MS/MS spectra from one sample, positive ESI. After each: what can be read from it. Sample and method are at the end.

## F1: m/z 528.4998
57.071 920 C4H9+
59.061 536
67.090 50
71.086 999 C5H11+
85.102 633 C6H13+
88.113 82
89.060 62
99.118 62 C7H15+
101.060 328 C5H9O2+
111.045 371 C6H7O2+
129.055 450 C6H9O3+
147.065 439 C6H11O4+
195.990 62
311.259 331
329.271 112 C19H37O4+ (loss of C13H29N)
415.398 64
515.281 85
Annotation: Ion formula C32H66NO4+; adduct and structure open. RT 129 s.

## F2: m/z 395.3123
59.061 999 C2H7N2+
89.060 115 C4H9O2+
195.123 116 C8H19O5+
Annotation: Ion formula C19H43N2O6+; adduct and structure open. Another ion of the same compound would help confirm this. RT 130 s.

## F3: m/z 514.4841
57.071 859 C4H9+
59.061 321
71.086 999 C5H11+
83.050 93 C5H7O+
85.102 659 C6H13+
88.113 81
101.060 393 C5H9O2+
111.045 346 C6H7O2+
113.133 55 C8H17+
118.089 55
129.055 516 C6H9O3+
147.066 339 C6H11O4+
218.230 62
297.243 120
311.258 129
497.457 100 C31H61O4+ (loss of NH3)
Annotation: Ion formula C31H64NO4+; adduct and structure open. RT 133 s.

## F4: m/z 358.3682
57.071 32 C4H9+
59.061 8
70.066 74
71.086 25 C5H11+
85.102 8 C6H13+
88.076 118
92.090 8
102.092 35
104.079 6
106.087 79
254.286 5 C17H36N+ (loss of C5H12O2)
314.342 8
332.103 5
340.358 55 C22H46NO+ (loss of H2O)
345.328 5
358.369 999 C22H48NO2+ precursor
Annotation: Ion formula C22H48NO2+; adduct and structure open. RT 134 s.

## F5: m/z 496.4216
89.060 999
104.108 62
133.086 542
177.113 144
184.074 55
283.176 806 C12H27O7+
Annotation: Ion C26H58NO7+, likely [M+NH4]+ of C26H54O7; structure open. RT 134 s.
Structure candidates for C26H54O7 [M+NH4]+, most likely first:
- 3,6,9,12,15,18-Hexaoxadotriacontan-1-ol, CCCCCCCCCCCCCCOCCOCCOCCOCCOCCOCCO, p=0.30
- CCCCCCCCCCCCC(C)OCCOCCOCCOCCOCCOCCO (in silico), p=0.07
- not listed, p=0.63

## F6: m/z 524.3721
60.082 86 C3H10N+
86.097 306 C5H12N+
104.108 843 C5H14NO+
125.000 140 C2H6O4P+
184.074 999 C5H15NO4P+
506.362 65 C26H53NO6P+ (loss of H2O)
524.373 418 C26H55NO7P+ precursor
Annotation: Fragments are those of a lysophosphatidylcholine. Mass fits LPC 18:0, C26H54NO7P, as [M+H]+. RT 141 s.

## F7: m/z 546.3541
59.061 58
71.086 40 C5H11+
86.097 171 C5H12N+
104.108 999 C5H14NO+
146.982 198 C2H5NaO4P+
341.305 88
487.280 430
488.286 59
546.353 370 C26H54NNaO7P+ precursor
Annotation: [M+Na]+ of LPC 18:0, C26H54NO7P; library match, given at the level the spectrum supports. RT 141 s.

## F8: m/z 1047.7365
86.097 264 C5H12N+
104.108 797 C5H14NO+
125.000 106 C2H6O4P+
184.074 999 C5H15NO4P+
506.361 93
524.372 496
525.377 56
1047.737 401 C52H109N2O14P2+ precursor
Annotation: Ion formula C52H109N2O14P2+; adduct and structure open. Class: Glycerophospholipids. RT 143 s.

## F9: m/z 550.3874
60.082 135 C3H10N+
86.097 364 C5H12N+
104.108 821 C5H14NO+
125.000 130 C2H6O4P+
184.074 999 C5H15NO4P+
532.375 97
550.387 449 C28H57NO7P+ precursor
Annotation: Fragments are those of a lysophosphatidylcholine. Mass fits LPC 20:1, C28H56NO7P, as [M+H]+. RT 148 s.

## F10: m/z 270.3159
57.071 310 C4H9+
71.086 346 C5H11+ (loss of C13H29N)
85.102 194 C6H13+ (loss of C12H27N)
270.316 999 C18H40N+ precursor
Annotation: Ion formula C18H40N+; adduct and structure open. RT 150 s.

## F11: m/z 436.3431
57.071 67 C4H9+
71.086 149 C5H11+
88.113 158
89.060 49
149.024 999 C8H5O3+
167.034 197 C8H7O4+
195.123 73
Annotation: Ion C26H46NO4+, likely [M+NH4]+ of C26H42O4; structure open. RT 153 s.
Structure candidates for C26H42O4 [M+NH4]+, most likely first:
- Dinonyl phthalate, CCCCCCCCCOC(=O)c1ccccc1C(=O)OCCCCCCCCC, p=0.11
- Octyl decyl phthalate, CCCCCCCCCCOC(=O)c1ccccc1C(=O)OCCCCCCCC, p=0.05
- 1-O-heptyl 2-O-undecyl benzene-1,2-dicarboxylate, CCCCCCCCCCCOC(=O)c1ccccc1C(=O)OCCCCCCC, p=0.04
- bis(2-ethylheptyl) benzene-1,2-dicarboxylate, CCCCCC(CC)COC(=O)c1ccccc1C(=O)OCC(CC)CCCCC, p=0.03
- not listed, p=0.77

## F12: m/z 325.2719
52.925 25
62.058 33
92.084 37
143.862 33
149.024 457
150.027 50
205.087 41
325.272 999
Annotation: Unassigned. RT 155 s.

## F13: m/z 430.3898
57.071 86 C4H9+
59.061 79
71.086 87 C5H11+
81.071 40 C6H9+
85.102 42 C6H13+
95.086 42 C7H11+
98.097 323 C6H12N+
114.092 98 C6H12NO+
116.108 154 C6H14NO+
156.139 296 C9H18NO+
174.149 656 C9H20NO2+
297.279 282 C19H37O2+ (loss of C6H15NO2)
430.390 999 C25H52NO4+ precursor
Annotation: Ion C25H52NO4+, likely [M+H]+ of C25H51NO4; structure open. RT 156 s.
Structure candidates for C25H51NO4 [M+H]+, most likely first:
- CCCCCCCCCCCCCCCC(=O)OC(C)CN(CC(C)O)CC(C)O (in silico), p=0.19
- not listed, p=0.81

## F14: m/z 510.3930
86.097 179 C5H12N+
104.108 999 C5H14NO+
125.000 107 C2H6O4P+
184.074 181 C5H15NO4P+
510.393 367 C26H57NO6P+ precursor
Annotation: [M+H]+ of LPC O-18:0, C26H56NO6P; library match, given at the level the spectrum supports. RT 170 s.

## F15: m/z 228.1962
55.055 135 C4H7+ (loss of C9H19NO2)
67.055 414 C5H7+ (loss of C8H19NO2)
69.071 223 C5H9+ (loss of C8H17NO2)
81.071 410 C6H9+ (loss of C7H17NO2)
83.086 379 C6H11+ (loss of C7H15NO2)
93.070 111 C7H9+ (loss of C6H17NO2)
95.086 999 C7H11+ (loss of C6H15NO2)
97.066 51 C6H9O+ (loss of C7H17NO)
97.102 215 C7H13+ (loss of C6H13NO2)
102.128 83 C6H16N+ (loss of C7H10O2)
107.086 64 C8H11+ (loss of C5H15NO2)
109.102 582 C8H13+ (loss of C5H13NO2)
111.081 63 C7H11O+ (loss of C6H15NO)
119.086 101 C9H11+ (loss of C4H15NO2)
133.102 138 C10H13+ (loss of C3H13NO2)
137.097 49
147.117 57 C11H15+ (loss of C2H11NO2)
151.148 79 C11H19+ (loss of C2H7NO2)
175.148 376 C13H19+ (loss of 2 H2O + NH3)
184.099 79
193.159 100 C13H21O+ (loss of H2O + NH3)
210.185 75
Annotation: Ion formula C13H26NO2+; adduct and structure open. RT 176 s.

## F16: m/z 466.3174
57.071 566 C4H9+
67.055 46 C5H7+
81.879 47
105.034 999 C7H5O+
106.038 48
109.102 91 C8H13+
124.906 40
127.112 380 C8H15O+
208.781 41
305.175 803
327.253 611
Annotation: Ion C26H44NO6+, likely [M+NH4]+ of C26H40O6; structure open. RT 191 s.
Structure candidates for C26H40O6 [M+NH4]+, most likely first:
- 2,3-di(octanoyloxy)propyl benzoate, CCCCCCCC(=O)OCC(COC(=O)c1ccccc1)OC(=O)CCCCCCC, p=0.49
- CCCCCCCC(=O)OCC(COC(=O)CCCCCCC)OC(=O)c1ccccc1 (in silico), p=0.04
- not listed, p=0.47

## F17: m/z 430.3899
57.071 96 C4H9+
59.050 49 C3H7O+
71.086 48 C5H11+
81.071 77 C6H9+
98.097 360 C6H12N+
116.107 120 C6H14NO+
156.139 290 C9H18NO+
174.149 990 C9H20NO2+
297.280 332 C19H37O2+ (loss of C6H15NO2)
430.390 999 C25H52NO4+ precursor
Annotation: Ion formula C25H52NO4+; adduct and structure open. RT 201 s.

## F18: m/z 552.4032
52.985 56
75.036 65
86.097 362 C5H12N+
104.108 847 C5H14NO+
184.074 999 C5H15NO4P+
252.818 78
360.102 94
455.846 81
552.404 321 C28H59NO7P+ precursor
Annotation: Level 3: LPC 20:0 | C28H58NO7P | [M+H]+. RT 204 s.

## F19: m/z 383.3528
57.071 45 C4H9+
59.061 109
67.055 183 C5H7+
81.071 53 C6H9+
109.102 999 C8H13+
127.112 74 C8H15O+
Annotation: Ion formula C24H47O3+; adduct and structure open. RT 215 s.

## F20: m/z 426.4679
57.071 112 C4H9+
59.061 48
71.086 103 C5H11+
88.113 239 C5H14N+
89.116 41
212.238 47 C14H30N+
230.248 999 C14H32NO+ (loss of C14H28)
231.250 62
426.467 877 C28H60NO+ precursor
Annotation: Ion formula C28H60NO+; adduct and structure open. RT 219 s.

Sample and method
Source: Homo sapiens
Method: positive mode (ESI+)
Extract: chloroform/methanol (2:1)
Material: plasma
Title: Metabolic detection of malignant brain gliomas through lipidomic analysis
